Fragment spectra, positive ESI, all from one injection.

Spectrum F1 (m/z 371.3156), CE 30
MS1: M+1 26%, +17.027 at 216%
{"mzs": [55.0551, 57.0707, 71.0863, 83.0498, 88.1127, 101.0602, 102.1282, 111.0444, 129.0548, 147.0652], "intensities": [3, 23, 31, 3, 1, 42, 2, 50, 100, 86], "ion": ["C4H7+", "C4H9+ (piece *CCCC)", "C5H11+", "C5H7O+", "", "C5H9O2+", "", "C6H7O2+", "C6H9O3+", "C6H11O4+"]}
[M+H]+ of Di(2-ethylhexyl) adipate (C22H42O4); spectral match. C(=O)(CCCCC(=O)OCC(CC)CCCC)OCC(CC)CCCC. Elutes at 11.3 min.

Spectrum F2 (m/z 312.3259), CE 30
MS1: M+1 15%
{"mzs": [57.0704, 59.0497, 69.0115, 74.0971, 88.1124, 91.0545, 102.1282, 256.2634, 312.3261], "intensities": [1, 1, 2, 2, 1, 1, 3, 100, 11], "ion": ["", "", "", "", "", "", "", "C16H34NO+ (loss of C4H8)", "C20H42NO+ precursor"]}
The ion is C20H42NO+. Elutes at 11.4 min.

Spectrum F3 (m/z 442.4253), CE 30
{"mzs": [60.0816, 74.0971, 85.1018, 88.1127, 97.0653, 102.1282, 123.0421, 123.0807], "intensities": [10, 9, 13, 19, 1, 100, 2, 1], "ion": ["", "", "C6H13+", "", "", "", "", ""]}
The ion is C27H56NO3+. Elutes at 11.6 min.

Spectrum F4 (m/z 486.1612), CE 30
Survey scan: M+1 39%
{"mzs": [54.0165, 54.0180, 60.0816, 74.0972, 85.1018, 88.1127, 91.0548, 102.1282, 119.0858, 471.1343, 486.1618], "intensities": [2, 4, 2, 2, 2, 6, 2, 17, 15, 1, 100], "ion": ["", "", "", "", "C6H13+", "", "C7H7+", "", "C9H11+", "", "C21H28NO12+ precursor"]}
Level 4: C21H28NO12+. Elutes at 11.6 min.

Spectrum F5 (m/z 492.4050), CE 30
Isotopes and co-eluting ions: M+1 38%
{"mzs": [57.0707, 60.0816, 74.0971, 85.1018, 88.1127, 97.0653, 99.0444, 102.1282, 113.0598], "intensities": [1, 8, 15, 11, 13, 2, 2, 100, 1], "ion": ["", "", "", "C6H13+", "", "", "", "", ""]}
Best ion formula, uncertain: C30H54NO4+. Elutes at 11.8 min.

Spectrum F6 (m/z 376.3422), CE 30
{"mzs": [57.0343, 57.0707, 60.0816, 67.0550, 69.0706, 71.0863, 74.0971, 81.0705, 83.0862, 85.1018, 88.1127, 95.0860, 97.0653, 97.1017, 99.0446, 101.0601, 102.1282, 109.1015, 111.1172, 113.0600, 115.0756, 123.0806, 123.1171, 137.1326, 157.0859, 267.2686, 285.2788, 341.3049], "intensities": [4, 22, 100, 6, 7, 30, 31, 13, 14, 28, 83, 26, 8, 17, 10, 5, 92, 16, 8, 6, 4, 3, 10, 6, 3, 8, 5, 35], "ion": ["C3H5O+", "C4H9+", "", "C5H7+", "C5H9+", "C5H11+", "", "C6H9+", "C6H11+", "C6H13+", "", "C7H11+", "C6H9O+", "C7H13+", "C5H7O2+", "C5H9O2+", "", "C8H13+", "C8H15+", "C6H9O2+", "", "", "C9H15+", "C10H17+", "", "C18H35O+ (loss of C3H11NO3)", "C18H37O2+ (loss of C3H9NO2)", "C21H41O3+ (loss of H2O + NH3)"]}
The ion is C21H46NO4+. Elutes at 11.8 min.

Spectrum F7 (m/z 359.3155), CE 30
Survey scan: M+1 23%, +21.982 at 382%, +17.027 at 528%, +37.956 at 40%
{"mzs": [55.0551, 57.0343, 57.0707, 67.0550, 69.0706, 71.0862, 75.0447, 81.0705, 83.0861, 85.0654, 85.1018, 88.1126, 89.0602, 95.0860, 97.1016, 99.1173, 102.1282, 103.0758, 109.1015, 111.1171, 113.1328, 123.1170, 125.1326, 137.1325, 151.1482, 267.2683, 285.2788, 341.3050], "intensities": [6, 8, 95, 19, 20, 100, 5, 45, 34, 2, 70, 2, 3, 73, 37, 6, 3, 3, 41, 16, 2, 19, 3, 8, 2, 3, 6, 26], "ion": ["C4H7+", "C3H5O+", "C4H9+", "C5H7+", "C5H9+", "C5H11+", "C3H7O2+", "C6H9+", "C6H11+", "C5H9O+", "C6H13+", "", "", "C7H11+", "C7H13+", "C7H15+", "", "C5H11O2+", "C8H13+", "C8H15+", "C8H17+", "C9H15+", "", "C10H17+", "C11H19+", "", "C18H37O2+ (loss of C3H6O2)", "C21H41O3+ (loss of H2O)"]}
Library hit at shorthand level: MG 18:0 | C21H42O4 | [M+H]+. Elutes at 11.8 min.

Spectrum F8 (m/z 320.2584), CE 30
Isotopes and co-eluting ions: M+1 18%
{"mzs": [60.0816, 74.0971, 97.0653, 124.0395, 320.2583], "intensities": [5, 1, 1, 100, 67], "ion": ["C3H10N+", "", "", "C6H6NO2+ (loss of C14H28)", "C20H34NO2+ precursor"]}
The ion is C20H34NO2+. Class: Pyridines and derivatives. Elutes at 11.9 min.

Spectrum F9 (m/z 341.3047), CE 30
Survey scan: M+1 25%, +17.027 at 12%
{"mzs": [55.0551, 57.0343, 57.0707, 67.0550, 69.0706, 71.0862, 81.0705, 83.0862, 85.0654, 85.1018, 89.0602, 95.0860, 97.0653, 97.1016, 99.1173, 103.0758, 109.1015, 111.1172, 113.1329, 117.0913, 121.1014, 123.1170, 125.1326, 135.1169, 137.1325, 267.2682, 285.2787, 341.3049], "intensities": [6, 28, 100, 14, 18, 98, 31, 27, 2, 69, 7, 50, 2, 27, 4, 6, 27, 12, 2, 2, 2, 12, 2, 2, 5, 2, 11, 91], "ion": ["C4H7+", "C3H5O+", "C4H9+", "C5H7+", "C5H9+", "C5H11+", "C6H9+", "C6H11+", "", "C6H13+", "", "C7H11+", "", "C7H13+", "C7H15+", "C5H11O2+", "C8H13+", "C8H15+", "", "", "", "C9H15+", "", "", "C10H17+", "", "C18H37O2+ (loss of C3H4O)", "C21H41O3+ precursor"]}
Lipid MG 18:0 (C21H42O4, [M+H-H2O]+); chains and positions are not fixed. Elutes at 11.9 min.

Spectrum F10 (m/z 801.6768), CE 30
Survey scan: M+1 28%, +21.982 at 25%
{"mzs": [69.0343, 74.0971, 77.9766, 88.1126, 102.1282, 109.1015, 151.1242, 155.0703, 159.9575, 162.9742, 184.0736, 192.9491, 263.2863, 323.2259, 341.2360, 359.2466, 365.3204, 381.2112, 383.3299, 385.7561, 397.2627, 401.3413, 401.3923, 415.2718, 439.1102, 443.2687, 525.9318, 628.3708], "intensities": [19, 3, 2, 2, 4, 3, 2, 7, 1, 2, 4, 2, 2, 8, 35, 10, 8, 2, 7, 2, 7, 100, 2, 2, 2, 2, 2, 2], "ion": ["C4H5O+", "", "", "", "", "", "", "C8H11O3+", "", "", "", "", "", "", "", "", "C27H41+", "", "C27H43O+", "", "", "C27H45O2+", "", "", "", "", "", ""]}
The ion is C54H89O4+. Elutes at 11.9 min.

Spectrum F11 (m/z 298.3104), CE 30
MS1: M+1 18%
{"mzs": [57.0707, 60.0816, 298.3103], "intensities": [1, 1, 100], "ion": ["C4H9+", "C3H10N+", "C19H40NO+ precursor"]}
The ion is C19H40NO+. Elutes at 11.9 min.

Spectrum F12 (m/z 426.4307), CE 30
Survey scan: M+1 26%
{"mzs": [59.0500, 60.0816, 69.0707, 71.0863, 74.0971, 83.0860, 85.0289, 85.1017, 88.1127, 95.0860, 97.0653, 99.0446, 101.0601, 102.1282, 109.0651, 111.0808, 113.0601, 115.0755, 123.0418, 123.0807, 131.0704, 170.1538, 209.0785, 267.1202, 337.2788], "intensities": [2, 6, 1, 1, 7, 1, 2, 9, 17, 1, 8, 2, 2, 100, 2, 1, 4, 2, 2, 4, 1, 1, 7, 2, 1], "ion": ["", "", "", "", "", "", "", "C6H13+", "", "", "C6H9O+", "", "", "", "", "", "C6H9O2+", "", "", "C8H11O+", "", "", "", "", ""]}
The ion is C27H56NO2+. Class: Fatty Acyls. Elutes at 11.9 min.

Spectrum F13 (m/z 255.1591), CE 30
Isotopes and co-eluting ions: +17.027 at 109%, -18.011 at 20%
{"mzs": [67.0549, 68.9132, 69.0706, 95.0860, 97.0653, 99.0445, 101.0602, 109.0651, 109.1016, 111.0444, 121.1015, 123.0807, 123.1170, 125.0963, 135.1169, 137.0962, 139.1118, 149.0963, 167.1068, 173.0962, 177.0911, 179.1067, 191.1066, 191.1793, 195.1380, 201.0909, 209.1171, 219.1015], "intensities": [19, 39, 23, 72, 81, 66, 17, 35, 41, 100, 35, 65, 18, 20, 22, 37, 38, 23, 57, 17, 27, 36, 52, 20, 30, 38, 28, 38], "ion": ["C5H7+ (loss of C9H16O4)", "", "C5H9+ (loss of C9H14O4)", "C7H11+ (loss of C7H12O4)", "C6H9O+ (loss of C8H14O3)", "C5H7O2+ (loss of C9H16O2)", "C5H9O2+ (loss of C9H14O2)", "C7H9O+ (loss of C7H14O3)", "C8H13+ (loss of C6H10O4)", "C6H7O2+ (loss of C8H16O2)", "C9H13+ (loss of C5H10O4)", "C8H11O+ (loss of C6H12O3)", "C9H15+ (loss of C5H8O4)", "C8H13O+ (loss of C6H10O3)", "C10H15+ (loss of C4H8O4)", "C9H13O+ (loss of C5H10O3)", "C9H15O+ (loss of C5H8O3)", "C10H13O+ (loss of C4H10O3)", "C10H15O2+ (loss of C4H8O2)", "C12H13O+ (loss of C2H10O3)", "C11H13O2+ (loss of C3H10O2)", "C11H15O2+ (loss of C3H8O2)", "C12H15O2+ (loss of C2H8O2)", "", "C12H19O2+ (loss of C2H4O2)", "", "C12H17O3+ (loss of C2H6O)", ""]}
The ion is C14H23O4+. Elutes at 12.2 min.

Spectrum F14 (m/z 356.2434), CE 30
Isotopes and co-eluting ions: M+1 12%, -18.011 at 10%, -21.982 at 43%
{"mzs": [60.0816, 69.9500, 71.0862, 74.0972, 85.1019, 88.1127, 97.0654, 102.1282, 109.0652, 113.0601, 123.0806, 169.0861], "intensities": [20, 2, 2, 24, 8, 42, 2, 100, 2, 1, 3, 2], "ion": ["C3H10N+", "", "", "C4H12N+", "C6H13+", "C5H14N+", "", "C6H16N+", "", "", "", ""]}
Best ion formula, uncertain: C19H34NO5+. Elutes at 12.2 min.
Chance of each structure for C19H30O5 [M+NH4]+: Dodecyl gallate, CCCCCCCCCCCCOC(=O)c1cc(O)c(O)c(O)c1 (0.18) | something else (0.82)

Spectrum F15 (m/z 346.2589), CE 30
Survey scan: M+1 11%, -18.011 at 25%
{"mzs": [57.0707, 60.0816, 69.0706, 69.9495, 74.0971, 85.1018, 88.1127, 97.0653, 98.9846, 99.0444, 101.0602, 102.1282, 111.0808, 113.0600, 123.0807, 169.0862], "intensities": [3, 29, 2, 2, 49, 8, 21, 5, 3, 4, 3, 100, 2, 5, 2, 1], "ion": ["", "C3H10N+", "", "", "C4H12N+", "C6H13+", "C5H14N+", "C6H9O+", "", "C5H7O2+", "", "C6H16N+", "", "C6H9O2+", "", ""]}
Best ion formula, uncertain: C18H36NO5+. Elutes at 12.7 min.

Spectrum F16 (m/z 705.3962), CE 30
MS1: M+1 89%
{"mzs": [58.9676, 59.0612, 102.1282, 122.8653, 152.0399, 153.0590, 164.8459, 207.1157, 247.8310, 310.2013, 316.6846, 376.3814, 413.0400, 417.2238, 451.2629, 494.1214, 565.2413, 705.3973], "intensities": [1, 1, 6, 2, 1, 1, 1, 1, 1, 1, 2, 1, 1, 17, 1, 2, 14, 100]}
No annotation. Elutes at 12.8 min.

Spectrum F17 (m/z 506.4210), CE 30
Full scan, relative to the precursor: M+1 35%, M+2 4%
{"mzs": [60.0816, 71.0863, 74.0972, 85.1018, 88.1127, 102.1282], "intensities": [2, 5, 4, 2, 100, 11], "ion": ["", "C5H11+", "", "", "C5H14N+", "C6H16N+"]}
Best ion formula, uncertain: C31H56NO4+. Elutes at 12.9 min.

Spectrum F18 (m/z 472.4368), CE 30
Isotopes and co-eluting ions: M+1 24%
{"mzs": [57.0707, 59.0613, 60.0816, 74.0972, 85.1018, 88.1127, 102.1282, 103.1316, 111.1171], "intensities": [1, 2, 12, 22, 9, 31, 100, 1, 1], "ion": ["", "", "C3H10N+", "C4H12N+", "C6H13+", "C5H14N+", "C6H16N+", "", ""]}
Level 4: C28H58NO4+. Elutes at 13.1 min.

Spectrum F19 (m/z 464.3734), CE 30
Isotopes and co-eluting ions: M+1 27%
{"mzs": [57.0707, 59.0612, 60.0816, 71.0863, 74.0971, 85.1018, 88.1127, 97.0653, 99.0446, 101.0603, 102.1282, 103.1316, 113.0602, 123.0808, 149.0234], "intensities": [12, 1, 7, 24, 25, 22, 11, 3, 3, 1, 100, 2, 2, 1, 9], "ion": ["C4H9+", "", "", "C5H11+", "", "C6H13+", "", "", "", "", "", "", "", "", "C8H5O3+"]}
The ion is C28H50NO4+. Elutes at 13.1 min.

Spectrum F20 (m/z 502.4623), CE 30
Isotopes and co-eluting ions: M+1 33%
{"mzs": [57.0707, 60.0816, 68.9389, 68.9409, 74.0971, 85.1018, 88.1127, 102.1282], "intensities": [2, 7, 2, 3, 9, 10, 16, 100], "ion": ["", "C3H10N+", "", "", "C4H12N+", "C6H13+", "C5H14N+", "C6H16N+"]}
Formula only (level 4): C33H59NO2, [M+H]+. Elutes at 13.1 min.

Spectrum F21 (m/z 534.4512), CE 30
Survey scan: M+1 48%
{"mzs": [57.0707, 60.0816, 74.0971, 85.1018, 88.1126, 97.0653, 99.0445, 102.1282, 116.1074], "intensities": [2, 9, 7, 14, 10, 2, 2, 100, 1], "ion": ["", "C3H10N+", "C4H12N+", "C6H13+", "C5H14N+", "", "", "C6H16N+", ""]}
Formula only (level 4): ion C33H60NO4+; adduct uncertain. Elutes at 13.3 min.

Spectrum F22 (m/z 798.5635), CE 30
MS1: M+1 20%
{"mzs": [60.0815, 67.0550, 85.1019, 86.0971, 102.1282, 104.1074, 125.0001, 184.0734], "intensities": [2, 1, 2, 6, 12, 1, 2, 100], "ion": ["", "", "", "C5H12N+", "C6H16N+", "", "", "C5H15NO4P+"]}
Lipid PC 36:4;O (C44H80NO9P, [M+H]+); chains and positions are not fixed. Elutes at 13.3 min.

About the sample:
Sample origin: Homo sapiens
MS platform: Thermo Q Exactive Orbitrap
Strain: MiaPaCa-2
Extract: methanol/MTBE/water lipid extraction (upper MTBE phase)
Material: pancreatic cancer cells
This injection: chromatography: Reversed phase; Cadenza CD-C18 HPLC column (3.0 μm) 2.0 mm i.d. x 150 mm length (Imtakt, CD025)
Dataset: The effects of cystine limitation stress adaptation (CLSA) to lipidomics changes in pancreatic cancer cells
